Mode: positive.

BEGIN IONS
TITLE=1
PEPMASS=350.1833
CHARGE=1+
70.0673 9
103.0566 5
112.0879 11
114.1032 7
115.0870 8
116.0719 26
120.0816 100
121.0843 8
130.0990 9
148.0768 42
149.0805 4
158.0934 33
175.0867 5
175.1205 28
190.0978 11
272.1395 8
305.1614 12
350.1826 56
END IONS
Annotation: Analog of 2-(2-amino-3-phenylpropanamido)-5-carbamimidamidopentanoic acid (N=C(N)NCCCC(NC(=O)C(N)Cc1ccccc1)C(=O)O); mass difference +27.9949, +CO. So [M+H]+ of C16H23N5O4. The formula is firmer than the structure. Observed at 89 s.
Annotated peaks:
- 112.0879: C5H10N3+
- 114.1032: C5H12N3+
- 115.0870: C5H11N2O+
- 116.0719: C5H10NO2+
- 120.0816: C8H10N+
- 130.0990: C5H12N3O+
- 148.0768: C9H10NO+
- 158.0934: C6H12N3O2+ (loss of C10H12N2O2)
- 175.1205: C6H15N4O2+ (loss of C10H9NO2)
- 350.1826: C16H24N5O4+ precursor

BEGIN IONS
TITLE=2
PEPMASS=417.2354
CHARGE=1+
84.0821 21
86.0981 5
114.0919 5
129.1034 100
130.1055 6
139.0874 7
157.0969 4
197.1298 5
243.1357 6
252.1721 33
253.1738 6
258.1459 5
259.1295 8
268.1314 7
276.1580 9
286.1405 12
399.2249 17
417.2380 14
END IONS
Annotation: Likely formula C18H32N4O7 ([M+H]+, ion C18H33N4O7+). Estimated probability 0.84. Observed at 70 s.
Annotated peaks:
- 84.0821: C5H10N+
- 114.0919: C6H12NO+
- 129.1034: C6H13N2O+
- 139.0874: C7H11N2O+
- 197.1298: C10H17N2O2+
- 243.1357: C11H19N2O4+ (loss of C7H14N2O3)
- 252.1721: C13H22N3O2+ (loss of C5H11NO5)
- 258.1459: C11H20N3O4+ (loss of C7H13NO3)
- 259.1295: C11H19N2O5+ (loss of C7H14N2O2)
- 268.1314: C12H18N3O4+ (loss of C6H15NO3)
- 276.1580: C11H22N3O5+ (loss of C7H11NO2)
- 286.1405: C12H20N3O5+ (loss of C6H13NO2)
- 399.2249: C18H31N4O6+ (loss of H2O)
- 417.2380: C18H33N4O7+ precursor
Candidates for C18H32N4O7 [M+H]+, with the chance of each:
- CC(C)CC(NC=O)C(=O)NC(CCCCN)C(=O)NC(CCC(=O)O)C(=O)O (in silico), p=8%
- CCC(C)C(NC=O)C(=O)NC(CCCCN)C(=O)NC(CCC(=O)O)C(=O)O (in silico), p=3%
- none of these, p=89%

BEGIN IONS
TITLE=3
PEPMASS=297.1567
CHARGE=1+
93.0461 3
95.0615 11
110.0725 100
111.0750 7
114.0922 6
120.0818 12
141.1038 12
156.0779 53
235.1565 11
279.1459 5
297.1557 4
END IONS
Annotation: Level 3: related to the [M+H]+ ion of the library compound, CCCCC(=O)NC(Cc1c[nH]cn1)C(=O)O, with +C2H3NO (+57.0215 Da). Formula C13H20N4O4, [M+H]+. The formula is firmer than the structure. Observed at 36 s.
Annotated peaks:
- 93.0461: C5H5N2+
- 95.0615: C5H7N2+
- 110.0725: C5H8N3+ (loss of C8H13NO4)
- 114.0922: C6H12NO+ (loss of C7H9N3O3)
- 120.0818: C8H10N+ (loss of C5H11N3O4)
- 141.1038: C7H13N2O+ (loss of C6H8N2O3)
- 156.0779: C6H10N3O2+ (loss of C7H11NO2)
- 279.1459: C13H19N4O3+ (loss of H2O)
- 297.1557: C13H21N4O4+ precursor

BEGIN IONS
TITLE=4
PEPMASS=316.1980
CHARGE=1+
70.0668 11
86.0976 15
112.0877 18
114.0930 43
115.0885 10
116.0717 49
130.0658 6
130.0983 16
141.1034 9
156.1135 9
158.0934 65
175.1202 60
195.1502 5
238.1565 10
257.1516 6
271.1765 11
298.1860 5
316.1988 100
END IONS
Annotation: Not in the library, but it fragments like isoleucylarginine (CCC(C)C(N)C(=O)NC(CCCN=C(N)N)C(=O)O) offset by +27.9949 = +CO. That gives C13H25N5O4 ([M+H]+). The scaffold is a hypothesis. Observed at 46 s.
Annotated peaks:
- 86.0976: C5H12N+
- 112.0877: C5H10N3+
- 114.0930: C6H12NO+
- 116.0717: C5H10NO2+
- 130.0983: C5H12N3O+ (loss of C8H14N2O3)
- 141.1034: C7H13N2O+ (loss of C6H13N3O3)
- 156.1135: C7H14N3O+ (loss of C6H12N2O3)
- 158.0934: C6H12N3O2+ (loss of C7H14N2O2)
- 175.1202: C6H15N4O2+ (loss of C7H11NO2)
- 316.1988: C13H26N5O4+ precursor

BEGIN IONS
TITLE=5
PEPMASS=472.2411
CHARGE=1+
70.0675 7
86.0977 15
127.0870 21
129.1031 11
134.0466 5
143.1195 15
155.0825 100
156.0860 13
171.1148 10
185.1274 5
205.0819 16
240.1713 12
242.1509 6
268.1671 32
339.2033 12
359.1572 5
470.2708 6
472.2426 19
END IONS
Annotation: Likely formula C20H33N5O8 ([M+H]+, ion C20H34N5O8+). Class: Polypeptides. Estimated probability 0.94. Observed at 69 s.
Annotated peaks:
- 86.0977: C5H12N+
- 127.0870: C6H11N2O+
- 129.1031: C6H13N2O+
- 143.1195: C7H15N2O+
- 155.0825: C7H11N2O2+
- 171.1148: C8H15N2O2+
- 240.1713: C12H22N3O2+
- 242.1509: C11H20N3O3+
- 268.1671: C13H22N3O3+
- 339.2033: C15H31O8+ (loss of C5H3N5)
- 359.1572: C14H23N4O7+ (loss of C6H11NO)
- 472.2426: C20H34N5O8+ precursor

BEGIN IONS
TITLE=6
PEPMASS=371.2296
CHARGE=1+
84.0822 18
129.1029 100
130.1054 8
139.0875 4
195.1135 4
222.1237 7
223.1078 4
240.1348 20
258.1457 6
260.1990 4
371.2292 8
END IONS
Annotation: The ion is C17H31N4O5+. Estimated probability 1.00. Observed at 114 s.
Annotated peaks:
- 84.0822: C5H10N+
- 129.1029: C6H13N2O+
- 139.0875: C7H11N2O+
- 195.1135: C10H15N2O2+ (loss of C7H16N2O3)
- 240.1348: C11H18N3O3+ (loss of C6H13NO2)
- 258.1457: C11H20N3O4+ (loss of C6H11NO)
- 260.1990: C12H26N3O3+ (loss of C5H5NO2)
- 371.2292: C17H31N4O5+ precursor
Candidates, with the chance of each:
- Glu-Lys-Leu, CC(C)CC(NC(=O)C(CCCCN)NC(=O)C(N)CCC(=O)O)C(=O)O as [M+H-H2O]+, p=6%
- CC(C)CC(NC(=O)C(CCCCN)NC(=O)C1CCC(=O)N1)C(=O)O as [M+H]+ (in silico), p=4%
- Glu-Lys-Ile, CCC(C)C(NC(=O)C(CCCCN)NC(=O)C(N)CCC(=O)O)C(=O)O as [M+H-H2O]+, p=4%
- none of these, p=86%

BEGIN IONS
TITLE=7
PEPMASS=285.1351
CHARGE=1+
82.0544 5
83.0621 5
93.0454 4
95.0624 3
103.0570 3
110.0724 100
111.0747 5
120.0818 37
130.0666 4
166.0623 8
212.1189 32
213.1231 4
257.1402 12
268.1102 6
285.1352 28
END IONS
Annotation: The ion is C15H17N4O2+. Class: Carboxylic acids and derivatives. Estimated probability 1.00. Observed at 52 s.
Annotated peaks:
- 110.0724: C5H8N3+ (loss of C10H9NO2)
- 120.0818: C8H10N+ (loss of C7H7N3O2)
- 166.0623: C7H8N3O2+ (loss of C8H9N)
- 212.1189: C13H14N3+ (loss of C2H3NO2)
- 257.1402: C14H17N4O+ (loss of CO)
- 268.1102: C15H14N3O2+ (loss of NH3)
- 285.1352: C15H17N4O2+ precursor
Candidates, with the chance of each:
- CYCLO(-HIS-PHE), O=C1NC(Cc2cnc[nH]2)C(=O)NC1Cc1ccccc1 as [M+H]+, p=49%
- Phe-his, NC(Cc1ccccc1)C(=O)NC(Cc1cnc[nH]1)C(=O)O as [M+H-H2O]+, p=14%
- none of these, p=37%

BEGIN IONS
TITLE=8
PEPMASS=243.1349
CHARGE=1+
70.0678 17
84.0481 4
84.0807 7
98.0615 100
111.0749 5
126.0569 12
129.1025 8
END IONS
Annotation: Likely formula C11H18N2O4 ([M+H]+, ion C11H19N2O4+). Class: Carboxylic acids and derivatives. Estimated probability 0.96. Observed at 99 s.
Annotated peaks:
- 84.0807: C5H10N+ (loss of C6H9NO4)
- 98.0615: C5H8NO+ (loss of C6H11NO3)
- 126.0569: C6H8NO2+ (loss of C5H11NO2)
- 129.1025: C6H13N2O+ (loss of C5H6O3)
Candidates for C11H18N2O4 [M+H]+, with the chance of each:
- CC(C)C(NC(=O)CN1CCCC1=O)C(=O)O, p=8%
- CC(C)C(NC(=O)C1CCCN1C=O)C(=O)O (in silico), p=5%
- none of these, p=87%

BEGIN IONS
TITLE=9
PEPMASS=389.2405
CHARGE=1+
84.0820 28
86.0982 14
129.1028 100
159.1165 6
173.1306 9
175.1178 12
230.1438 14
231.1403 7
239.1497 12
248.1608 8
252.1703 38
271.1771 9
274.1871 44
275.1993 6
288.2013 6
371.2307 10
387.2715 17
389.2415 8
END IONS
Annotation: Likely formula C17H32N4O6 ([M+H]+, ion C17H33N4O6+). Estimated probability 0.92. Observed at 94 s.
Annotated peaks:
- 84.0820: C5H10N+
- 129.1028: C6H13N2O+
- 173.1306: C8H17N2O2+
- 230.1438: C14H18N2O+•
- 231.1403: C15H19O2+ (loss of C2H14N4O4)
- 239.1497: C10H23O6+ (loss of C7H10N4)
- 271.1771: C12H23N4O3+ (loss of C5H10O3)
- 275.1993: C13H27N2O4+ (loss of C4H6N2O2)
- 371.2307: C17H31N4O5+ (loss of H2O)
- 389.2415: C17H33N4O6+ precursor

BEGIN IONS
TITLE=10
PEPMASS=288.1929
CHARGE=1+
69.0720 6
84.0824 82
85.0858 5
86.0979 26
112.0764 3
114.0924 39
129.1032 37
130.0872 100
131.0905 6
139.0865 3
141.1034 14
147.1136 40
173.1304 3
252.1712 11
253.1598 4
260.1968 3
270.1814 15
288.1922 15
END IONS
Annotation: Likely formula C13H25N3O4 ([M+H]+, ion C13H26N3O4+). Class: Carboxylic acids and derivatives. Estimated probability 0.97. Observed at 37 s.
Annotated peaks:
- 84.0824: C5H10N+
- 86.0979: C5H12N+
- 114.0924: C6H12NO+ (loss of C7H14N2O3)
- 129.1032: C6H13N2O+ (loss of C7H13NO3)
- 130.0872: C6H12NO2+ (loss of C7H14N2O2)
- 141.1034: C7H13N2O+ (loss of C6H13NO3)
- 147.1136: C6H15N2O2+ (loss of C7H11NO2)
- 252.1712: C13H22N3O2+ (loss of 2 H2O)
- 288.1922: C13H26N3O4+ precursor

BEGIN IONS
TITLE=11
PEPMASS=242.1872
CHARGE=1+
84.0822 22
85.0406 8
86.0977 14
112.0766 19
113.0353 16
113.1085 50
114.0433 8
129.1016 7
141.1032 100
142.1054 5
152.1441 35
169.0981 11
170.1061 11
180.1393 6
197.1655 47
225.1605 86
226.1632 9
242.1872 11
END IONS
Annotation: Likely formula C12H23N3O2 ([M+H]+, ion C12H24N3O2+). Estimated probability 0.84. Observed at 39 s.
Annotated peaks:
- 84.0822: C5H10N+ (loss of C7H14N2O2)
- 85.0406: C3H5N2O+ (loss of C9H19NO)
- 86.0977: C5H12N+ (loss of C7H12N2O2)
- 112.0766: C6H10NO+ (loss of C6H14N2O)
- 113.0353: C4H5N2O2+ (loss of C8H19N)
- 113.1085: C6H13N2+ (loss of C6H11NO2)
- 141.1032: C7H13N2O+ (loss of C5H11NO)
- 152.1441: C10H18N+ (loss of C2H6N2O2)
- 169.0981: C8H13N2O2+ (loss of C4H11N)
- 180.1393: C11H18NO+ (loss of CH6N2O)
- 197.1655: C11H21N2O+ (loss of CH3NO)
- 225.1605: C12H21N2O2+ (loss of NH3)
- 242.1872: C12H24N3O2+ precursor
Candidates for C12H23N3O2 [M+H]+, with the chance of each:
- 3-(4-aminobutyl)-6-(2-methylpropyl)piperazine-2,5-dione, CC(C)CC1NC(=O)C(CCCCN)NC1=O, p=25%
- 3-(4-aminobutyl)-6-[(2S)-butan-2-yl]piperazine-2,5-dione, CCC(C)C1NC(=O)C(CCCCN)NC1=O (in silico), p=6%
- none of these, p=69%

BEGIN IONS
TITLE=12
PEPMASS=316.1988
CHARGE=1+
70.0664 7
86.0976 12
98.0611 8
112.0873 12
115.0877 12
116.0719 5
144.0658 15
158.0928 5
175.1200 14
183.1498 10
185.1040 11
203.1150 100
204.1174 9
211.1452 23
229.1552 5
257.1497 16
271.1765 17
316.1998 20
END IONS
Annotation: The ion is C13H26N5O4+. Class: Carboxylic acids and derivatives. Estimated probability 1.00. Observed at 76 s.
Annotated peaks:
- 70.0664: C4H8N+
- 86.0976: C5H12N+
- 98.0611: C5H8NO+
- 112.0873: C5H10N3+
- 115.0877: C5H11N2O+
- 116.0719: C5H10NO2+
- 144.0658: C6H10NO3+ (loss of C7H16N4O)
- 158.0928: C6H12N3O2+ (loss of C7H14N2O2)
- 175.1200: C6H15N4O2+ (loss of C7H11NO2)
- 183.1498: C10H19N2O+ (loss of C3H7N3O3)
- 185.1040: C7H13N4O2+ (loss of C6H13NO2)
- 203.1150: C7H15N4O3+ (loss of C6H11NO)
- 211.1452: C11H19N2O2+ (loss of C2H7N3O2)
- 257.1497: C10H19N5O3+•
- 316.1998: C13H26N5O4+ precursor

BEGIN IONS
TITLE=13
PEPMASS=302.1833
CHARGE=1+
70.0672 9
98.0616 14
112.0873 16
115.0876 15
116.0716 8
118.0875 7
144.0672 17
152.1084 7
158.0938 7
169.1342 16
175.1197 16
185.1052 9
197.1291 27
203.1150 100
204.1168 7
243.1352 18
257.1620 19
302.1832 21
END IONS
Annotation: Likely formula C12H23N5O4 ([M+H]+, ion C12H24N5O4+). Class: Carboxylic acids and derivatives. Estimated probability 0.95. Observed at 34 s.
Annotated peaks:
- 98.0616: C5H8NO+
- 112.0873: C5H10N3+ (loss of C7H14N2O4)
- 115.0876: C5H11N2O+ (loss of C7H13N3O3)
- 116.0716: C5H10NO2+ (loss of C7H14N4O2)
- 118.0875: C5H12NO2+ (loss of C7H12N4O2)
- 144.0672: C6H10NO3+ (loss of C6H14N4O)
- 152.1084: C9H14NO+ (loss of C3H10N4O3)
- 158.0938: C6H12N3O2+ (loss of C6H12N2O2)
- 169.1342: C9H17N2O+ (loss of C3H7N3O3)
- 175.1197: C6H15N4O2+ (loss of C6H9NO2)
- 185.1052: C7H13N4O2+ (loss of C5H11NO2)
- 197.1291: C10H17N2O2+ (loss of C2H7N3O2)
- 203.1150: C7H15N4O3+ (loss of C5H9NO)
- 243.1352: C11H19N2O4+ (loss of CH5N3)
- 257.1620: C11H21N4O3+ (loss of CH3NO)
- 302.1832: C12H24N5O4+ precursor

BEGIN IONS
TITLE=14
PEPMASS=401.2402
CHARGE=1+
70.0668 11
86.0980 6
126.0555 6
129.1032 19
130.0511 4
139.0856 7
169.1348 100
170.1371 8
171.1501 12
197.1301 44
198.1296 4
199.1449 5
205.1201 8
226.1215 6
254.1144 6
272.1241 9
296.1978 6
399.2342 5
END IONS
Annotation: Likely formula C18H32N4O6 ([M+H]+, ion C18H33N4O6+). Class: Polypeptides. Estimated probability 0.94. Observed at 47 s.
Annotated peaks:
- 86.0980: C5H12N+
- 126.0555: C6H8NO2+
- 129.1032: C6H13N2O+
- 130.0511: C5H8NO3+
- 169.1348: C9H17N2O+
- 171.1501: C9H19N2O+
- 197.1301: C10H17N2O2+
- 198.1296: C14H16N+
- 199.1449: C10H19N2O2+
- 205.1201: C8H17N2O4+ (loss of C10H16N2O2)
- 254.1144: C11H16N3O4+ (loss of C7H17NO2)
- 296.1978: C15H26N3O3+ (loss of C3H7NO3)
Candidates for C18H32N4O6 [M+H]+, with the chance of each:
- CC(C)C(NC(=O)C1CCCN1)C(=O)NC(C(=O)NC(CO)C(=O)O)C(C)C (in silico), p=9%
- CC(C)C(NC(=O)C(CO)NC(=O)C(NC(=O)C1CCCN1)C(C)C)C(=O)O (in silico), p=3%
- none of these, p=88%

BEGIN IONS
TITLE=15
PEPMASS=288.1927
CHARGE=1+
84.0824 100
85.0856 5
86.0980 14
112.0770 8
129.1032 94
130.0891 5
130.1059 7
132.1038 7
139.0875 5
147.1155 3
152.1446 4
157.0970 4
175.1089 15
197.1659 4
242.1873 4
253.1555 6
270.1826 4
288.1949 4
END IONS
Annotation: Likely formula C13H25N3O4 ([M+H]+, ion C13H26N3O4+). Class: Carboxylic acids and derivatives. Estimated probability 0.98. Observed at 72 s.
Annotated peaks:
- 84.0824: C5H10N+
- 86.0980: C5H12N+
- 112.0770: C6H10NO+ (loss of C7H16N2O3)
- 129.1032: C6H13N2O+ (loss of C7H13NO3)
- 132.1038: C6H14NO2+ (loss of C7H12N2O2)
- 139.0875: C7H11N2O+ (loss of C6H15NO3)
- 175.1089: C7H15N2O3+ (loss of C6H11NO)
- 197.1659: C11H21N2O+ (loss of C2H5NO3)
- 242.1873: C12H24N3O2+ (loss of CH2O2)
- 253.1555: C13H21N2O3+ (loss of H2O + NH3)
- 288.1949: C13H26N3O4+ precursor
Candidates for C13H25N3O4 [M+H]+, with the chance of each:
- CC(C)CC(NC(=O)C(CCCCN)NC=O)C(=O)O (in silico), p=8%
- [(2S)-2-formamidohexanoyl] (2S)-2,6-diaminohexanoate, CCCCC(NC=O)C(=O)OC(=O)C(N)CCCCN, p=4%
- CCC(C)C(NC(=O)C(CCCCN)NC=O)C(=O)O (in silico), p=4%
- none of these, p=84%

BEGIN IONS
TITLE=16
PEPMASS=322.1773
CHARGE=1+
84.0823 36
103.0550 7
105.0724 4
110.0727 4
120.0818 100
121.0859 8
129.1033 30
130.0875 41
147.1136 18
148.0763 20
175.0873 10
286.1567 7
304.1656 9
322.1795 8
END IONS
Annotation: Likely formula C16H23N3O4 ([M+H]+, ion C16H24N3O4+). Class: Carboxylic acids and derivatives. Estimated probability 0.98. Observed at 68 s.
Annotated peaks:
- 84.0823: C5H10N+
- 103.0550: C8H7+
- 120.0818: C8H10N+
- 129.1033: C6H13N2O+ (loss of C10H11NO3)
- 130.0875: C6H12NO2+ (loss of C10H12N2O2)
- 147.1136: C6H15N2O2+ (loss of C10H9NO2)
- 148.0763: C9H10NO+ (loss of C7H14N2O3)
- 175.0873: C10H11N2O+ (loss of C6H13NO3)
- 286.1567: C16H20N3O2+ (loss of 2 H2O)
- 322.1795: C16H24N3O4+ precursor
Candidates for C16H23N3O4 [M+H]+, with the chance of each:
- NCCCCC(NC(=O)C(Cc1ccccc1)NC=O)C(=O)O (in silico), p=17%
- none of these, p=83%

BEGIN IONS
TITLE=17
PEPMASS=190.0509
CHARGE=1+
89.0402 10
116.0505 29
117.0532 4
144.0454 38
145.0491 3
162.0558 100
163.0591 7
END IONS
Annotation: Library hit: Kynurenic acid; C10H7NO3; [M+H]+; O=C(O)c1cc(O)c2ccccc2n1. Could also be 1-oxo-1,2-dihydroisoquinoline-3-carboxylic acid (O=C(O)c1cc2ccccc2c(=O)[nH]1). Belongs to Organoheterocyclic compounds / Quinolines and derivatives. Observed at 83 s.
Annotated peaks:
- 89.0402: C7H5+ (loss of C3H3NO3)
- 116.0505: C8H6N+ (loss of C2H2O3)
- 144.0454: C9H6NO+ (loss of CH2O2)
- 162.0558: C9H8NO2+ (loss of CO)

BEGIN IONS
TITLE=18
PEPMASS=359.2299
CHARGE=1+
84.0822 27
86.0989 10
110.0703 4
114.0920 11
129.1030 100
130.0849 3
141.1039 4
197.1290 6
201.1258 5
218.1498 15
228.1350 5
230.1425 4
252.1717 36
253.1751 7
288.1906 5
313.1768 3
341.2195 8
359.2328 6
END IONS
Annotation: Likely formula C16H30N4O5 ([M+H]+, ion C16H31N4O5+). Estimated probability 0.90. Observed at 109 s.
Annotated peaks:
- 84.0822: C5H10N+
- 114.0920: C6H12NO+
- 129.1030: C6H13N2O+
- 197.1290: C10H17N2O2+ (loss of C6H14N2O3)
- 201.1258: C9H17N2O3+ (loss of C7H14N2O2)
- 228.1350: C10H18N3O3+ (loss of C6H13NO2)
- 252.1717: C13H22N3O2+ (loss of C3H9NO3)
- 341.2195: C16H29N4O4+ (loss of H2O)
- 359.2328: C16H31N4O5+ precursor

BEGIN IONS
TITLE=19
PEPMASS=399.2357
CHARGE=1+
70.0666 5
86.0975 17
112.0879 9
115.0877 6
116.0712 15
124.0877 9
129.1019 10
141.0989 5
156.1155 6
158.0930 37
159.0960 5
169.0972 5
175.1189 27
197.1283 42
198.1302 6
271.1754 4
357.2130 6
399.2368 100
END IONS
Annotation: Likely formula C17H30N6O5 ([M+H]+, ion C17H31N6O5+). Class: Polypeptides. Estimated probability 0.95. Observed at 63 s.
Annotated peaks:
- 70.0666: C4H8N+
- 86.0975: C5H12N+
- 112.0879: C5H10N3+
- 115.0877: C5H11N2O+
- 116.0712: C5H10NO2+
- 124.0877: C6H10N3+
- 158.0930: C6H12N3O2+
- 169.0972: C6H11N5O+•
- 197.1283: C8H15N5O+•
- 271.1754: C7H23N6O5+ (loss of C10H8)
- 399.2368: C17H31N6O5+ precursor
Candidates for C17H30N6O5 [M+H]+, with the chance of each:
- CC(C)CC(NC(=O)C1CCC(=O)N1)C(=O)NC(CCCN=C(N)N)C(=O)O, p=45%
- Pyroglutamylisoleucylarginine, CCC(C)C(NC(=O)C1CCC(=O)N1)C(=O)NC(CCCN=C(N)N)C(=O)O, p=12%
- none of these, p=43%

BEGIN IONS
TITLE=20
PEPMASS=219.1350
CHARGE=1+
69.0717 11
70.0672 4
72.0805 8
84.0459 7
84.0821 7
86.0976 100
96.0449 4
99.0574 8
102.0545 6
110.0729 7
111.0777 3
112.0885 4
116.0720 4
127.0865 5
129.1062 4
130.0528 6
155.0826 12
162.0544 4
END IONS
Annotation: Likely formula C9H18N2O4 ([M+H]+, ion C9H19N2O4+). Class: Carboxylic acids and derivatives. Estimated probability 0.95. Observed at 19 s.
Annotated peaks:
- 72.0805: C4H10N+ (loss of C5H9NO4)
- 84.0459: C4H6NO+ (loss of C5H13NO3)
- 84.0821: C5H10N+ (loss of C4H9NO4)
- 86.0976: C5H12N+ (loss of C4H7NO4)
- 116.0720: C5H10NO2+ (loss of C4H9NO2)
- 127.0865: C6H11N2O+ (loss of C3H8O3)
- 155.0826: C7H11N2O2+ (loss of C2H8O2)
Candidates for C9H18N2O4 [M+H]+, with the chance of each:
- isoleucylserine, CCC(C)C(N)C(=O)NC(CO)C(=O)O, p=19%
- none of these, p=81%

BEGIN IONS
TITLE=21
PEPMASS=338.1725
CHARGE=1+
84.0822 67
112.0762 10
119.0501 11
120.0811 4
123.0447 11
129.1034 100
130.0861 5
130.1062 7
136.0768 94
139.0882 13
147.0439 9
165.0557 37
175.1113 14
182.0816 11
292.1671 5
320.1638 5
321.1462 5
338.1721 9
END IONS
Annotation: Likely formula C16H23N3O5 ([M+H]+, ion C16H24N3O5+). Class: Carboxylic acids and derivatives. Estimated probability 0.95. Observed at 34 s.
Annotated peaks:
- 84.0822: C5H10N+
- 112.0762: C6H10NO+
- 119.0501: C8H7O+
- 120.0811: C8H10N+
- 123.0447: C7H7O2+
- 129.1034: C6H13N2O+
- 136.0768: C8H10NO+
- 139.0882: C7H11N2O+ (loss of C9H13NO4)
- 165.0557: C9H9O3+ (loss of C7H15N3O2)
- 175.1113: C10H13N3+•
- 182.0816: C9H12NO3+ (loss of C7H12N2O2)
- 292.1671: C15H22N3O3+ (loss of CH2O2)
- 320.1638: C16H22N3O4+ (loss of H2O)
- 321.1462: C16H21N2O5+ (loss of NH3)
- 338.1721: C16H24N3O5+ precursor
Candidates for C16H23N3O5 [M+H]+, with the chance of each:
- NCCCCC(NC=O)C(=O)NC(Cc1ccc(O)cc1)C(=O)O (in silico), p=16%
- NC(CCCCNC=O)C(=O)NC(Cc1ccc(O)cc1)C(=O)O (in silico), p=3%
- none of these, p=81%

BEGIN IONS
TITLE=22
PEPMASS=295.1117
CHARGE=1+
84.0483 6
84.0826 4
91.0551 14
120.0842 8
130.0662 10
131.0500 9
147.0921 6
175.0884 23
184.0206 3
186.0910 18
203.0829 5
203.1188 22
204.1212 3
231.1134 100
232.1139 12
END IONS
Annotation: Likely formula C14H18N2O3S ([M+H]+, ion C14H19N2O3S+). Class: Carboxylic acids and derivatives. Estimated probability 0.92. Observed at 119 s.
Annotated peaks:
- 91.0551: C7H7+
- 120.0842: C5H14NS+ (loss of C9H5NO3)
- 130.0662: C9H8N+ (loss of C5H11NO3S)
- 131.0500: C9H7O+ (loss of C5H12N2O2S)
- 147.0921: C9H11N2+ (loss of C5H8O3S)
- 175.0884: C10H11N2O+ (loss of C4H8O2S)
- 203.0829: C11H11N2O2+ (loss of C3H8OS)
- 203.1188: C12H15N2O+ (loss of C2H4O2S)
- 231.1134: C13H15N2O2+ (loss of CH4OS)

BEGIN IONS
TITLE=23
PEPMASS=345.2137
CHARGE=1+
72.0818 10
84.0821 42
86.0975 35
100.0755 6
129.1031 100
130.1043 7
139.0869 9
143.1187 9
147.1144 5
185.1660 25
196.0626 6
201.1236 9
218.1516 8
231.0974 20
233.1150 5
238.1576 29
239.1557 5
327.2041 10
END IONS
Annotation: Likely formula C15H28N4O5 ([M+H]+, ion C15H29N4O5+). Estimated probability 0.76. Observed at 44 s.
Annotated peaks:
- 72.0818: C4H10N+
- 84.0821: C5H10N+
- 86.0975: C5H12N+
- 100.0755: C5H10NO+
- 129.1031: C6H13N2O+
- 139.0869: C7H11N2O+
- 143.1187: C7H15N2O+
- 147.1144: C6H15N2O2+ (loss of C9H14N2O3)
- 185.1660: C10H21N2O+ (loss of C5H8N2O4)
- 218.1516: C9H20N3O3+ (loss of C6H9NO2)
- 233.1150: C9H17N2O5+ (loss of C6H12N2)
- 238.1576: C12H20N3O2+ (loss of C3H9NO3)
- 327.2041: C15H27N4O4+ (loss of H2O)

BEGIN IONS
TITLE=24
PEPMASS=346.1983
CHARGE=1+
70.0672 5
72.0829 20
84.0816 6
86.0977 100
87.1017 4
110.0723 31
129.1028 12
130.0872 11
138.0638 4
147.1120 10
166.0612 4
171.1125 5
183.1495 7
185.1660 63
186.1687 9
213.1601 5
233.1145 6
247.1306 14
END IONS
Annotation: Likely formula C15H27N3O6 ([M+H]+, ion C15H28N3O6+). Class: Polypeptides. Estimated probability 0.96. Observed at 37 s.
Annotated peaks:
- 84.0816: C5H10N+
- 86.0977: C5H12N+
- 110.0723: C5H8N3+
- 129.1028: C6H13N2O+
- 130.0872: C6H12NO2+
- 185.1660: C10H21N2O+ (loss of C5H7NO5)
- 233.1145: C9H17N2O5+ (loss of C6H11NO)
- 247.1306: C10H19N2O5+ (loss of C5H9NO)

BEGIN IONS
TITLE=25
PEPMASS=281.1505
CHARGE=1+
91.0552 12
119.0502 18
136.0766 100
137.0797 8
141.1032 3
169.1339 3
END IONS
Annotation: [M+H]+ of Tyrosyl-Valine (C14H20N2O4); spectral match. CC(C)C(NC(=O)C(N)Cc1ccc(O)cc1)C(=O)O. Belongs to Organic acids and derivatives > Carboxylic acids and derivatives. Observed at 40 s.
Annotated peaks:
- 91.0552: C7H7+ benzyl/tropylium
- 119.0502: C8H7O+ (loss of C6H14N2O3)
- 136.0766: C8H10NO+ tyrosine immonium

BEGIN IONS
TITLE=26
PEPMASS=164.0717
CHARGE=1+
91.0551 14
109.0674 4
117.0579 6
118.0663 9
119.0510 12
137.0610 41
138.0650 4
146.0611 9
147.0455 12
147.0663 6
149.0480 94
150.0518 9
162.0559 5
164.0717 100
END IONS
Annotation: Likely formula C9H9NO2 ([M+H]+, ion C9H10NO2+). Estimated probability 0.85. Observed at 22 s.
Annotated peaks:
- 91.0551: C7H7+ (loss of C2H3NO2)
- 118.0663: C8H8N+ (loss of CH2O2)
- 137.0610: C8H9O2+ (loss of HCN)
- 146.0611: C9H8NO+ (loss of H2O)
- 147.0455: C9H7O2+ (loss of NH3)
- 149.0480: C8H7NO2+•
- 164.0717: C9H10NO2+ precursor
Candidates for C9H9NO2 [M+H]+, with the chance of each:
- 3,4-dihydroisoquinoline-6,7-diol, Oc1cc2c(cc1O)CCN=C2, p=28%
- 3,4-dihydroisoquinoline-7,8-diol, Oc1ccc2c(c1O)C=NCC2, p=6%
- none of these, p=66%

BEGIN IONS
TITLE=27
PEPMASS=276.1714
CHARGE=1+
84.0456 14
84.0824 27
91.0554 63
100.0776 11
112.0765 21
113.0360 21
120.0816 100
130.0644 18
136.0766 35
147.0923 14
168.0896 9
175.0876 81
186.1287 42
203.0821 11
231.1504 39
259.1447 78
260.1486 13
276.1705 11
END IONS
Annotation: The ion is C15H22N3O2+. Class: Carboxylic acids and derivatives. Estimated probability 1.00. Observed at 42 s.
Annotated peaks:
- 84.0456: C4H6NO+ (loss of C11H16N2O)
- 91.0554: C7H7+ (loss of C8H15N3O2)
- 112.0765: C6H10NO+ (loss of C9H12N2O)
- 113.0360: C4H5N2O2+ (loss of C11H17N)
- 120.0816: C8H10N+ (loss of C7H12N2O2)
- 136.0766: C8H10NO+ (loss of C7H12N2O)
- 147.0923: C9H11N2+ (loss of C6H11NO2)
- 175.0876: C10H11N2O+ (loss of C5H11NO)
- 186.1287: C13H16N+ (loss of C2H6N2O2)
- 203.0821: C11H11N2O2+ (loss of C4H11N)
- 231.1504: C14H19N2O+ (loss of CH3NO)
- 259.1447: C15H19N2O2+ (loss of NH3)
- 276.1705: C15H22N3O2+ precursor
Candidates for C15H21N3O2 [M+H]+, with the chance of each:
- 3-(4-aminobutyl)-6-benzylpiperazine-2,5-dione, NCCCCC1NC(=O)C(Cc2ccccc2)NC1=O, p=41%
- none of these, p=59%

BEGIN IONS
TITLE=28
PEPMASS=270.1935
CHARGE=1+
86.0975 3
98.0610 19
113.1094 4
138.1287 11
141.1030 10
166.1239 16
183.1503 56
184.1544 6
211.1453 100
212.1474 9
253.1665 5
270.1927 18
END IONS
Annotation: Likely formula C12H23N5O2 ([M+H]+, ion C12H24N5O2+). Class: Carboxylic acids and derivatives. Estimated probability 0.98. Observed at 48 s.
Annotated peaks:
- 98.0610: C5H8NO+ (loss of C7H16N4O)
- 138.1287: C9H16N+ (loss of C3H8N4O2)
- 141.1030: C7H13N2O+ (loss of C5H11N3O)
- 166.1239: C10H16NO+ (loss of C2H8N4O)
- 183.1503: C10H19N2O+ (loss of C2H5N3O)
- 211.1453: C11H19N2O2+ (loss of CH5N3)
- 253.1665: C12H21N4O2+ (loss of NH3)
- 270.1927: C12H24N5O2+ precursor
Candidates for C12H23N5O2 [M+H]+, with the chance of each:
- cyclo(L-Leu-Arg), CC(C)CC1NC(=O)C(CCCNC(=N)N)NC1=O, p=44%
- CCC(C)C1NC(=O)C(CCCNC(=N)N)NC1=O (in silico), p=7%
- none of these, p=49%

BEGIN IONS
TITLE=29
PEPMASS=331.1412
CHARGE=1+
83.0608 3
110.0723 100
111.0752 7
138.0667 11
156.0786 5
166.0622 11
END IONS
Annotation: Likely formula C16H18N4O4 ([M+H]+, ion C16H19N4O4+). Class: Carboxylic acids and derivatives. Estimated probability 0.99. Observed at 99 s.
Annotated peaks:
- 110.0723: C5H8N3+
- 138.0667: C6H8N3O+ (loss of C10H11NO3)
- 156.0786: C6H10N3O2+ (loss of C10H9NO2)
- 166.0622: C7H8N3O2+ (loss of C9H11NO2)
Candidates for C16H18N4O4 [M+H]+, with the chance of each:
- O=CNC(Cc1cnc[nH]1)C(=O)NC(Cc1ccccc1)C(=O)O (in silico), p=17%
- none of these, p=83%

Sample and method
Source given for the study: food metagenome
Instrument: maXis
Study design: Food and beverage samples from Italy, including plants, insects, dairy and processed foods, were profiled by untargeted LC-MS/MS after ethanol-water extraction. The design is a survey of many food types, with no treatment groups.
This injection: method: C18 reverse phase, positive ESI, maXis Impact HD; material: black ant; extract: ethanol-water (19:1)
Data set: GFOP - Food - Italy - Italy plate2
Tags: food, Italy
MassIVE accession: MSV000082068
